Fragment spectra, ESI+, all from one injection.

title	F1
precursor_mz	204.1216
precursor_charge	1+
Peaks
  '95.0856','1014' "C7H11+"
  '101.0604','1260' "C5H9O2+"
  '105.0357','1288'
  '141.0895','1260' "C8H13O2+"
  '168.1285','301'
  '187.0982','9999' "C9H15O4+"
  '188.1008','1123'
Result: Ion formula probably C9H18NO4+. RT = 2.4 min

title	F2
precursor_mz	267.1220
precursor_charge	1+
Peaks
  '81.0098','305'
  '155.0197','262'
  '159.0814','785' "C11H11O+"
  '161.1018','681'
  '163.1204','262'
  '170.0133','262'
  '171.0393','251'
  '173.0605','412' "C11H9O2+"
  '174.0600','319'
  '187.0759','825' "C12H11O2+"
  '189.0865','312'
  '204.0708','609'
  '205.0841','377'
  '216.0833','251'
  '217.0859','323'
  '219.1000','477' "C13H15O3+"
  '220.0984','251'
  '249.1118','9999' "C14H17O4+"
  '249.1551','290'
  '250.1157','2026'
  '251.1271','283'
  '267.1199','1036' "C14H19O5+ precursor"
Result: Ion C14H19O5+, likely [M+H]+ of C14H18O5; structure open. RT = 2.7 min

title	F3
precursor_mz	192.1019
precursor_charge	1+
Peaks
  '133.0648','458' "C9H9O+"
  '139.1137','305'
  '148.0522','1069'
  '163.0777','763'
  '192.1011','9999' "C11H14NO2+ precursor"
Result: The ion is C11H14NO2+. RT = 2.3 min

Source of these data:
Source given for the study: environmental samples
Mass spectrometer: maXis
Setting: temperate forest facility
Method: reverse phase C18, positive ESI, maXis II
Treatment: cadaver decomposition
Material: soil swab near human cadaver
Study: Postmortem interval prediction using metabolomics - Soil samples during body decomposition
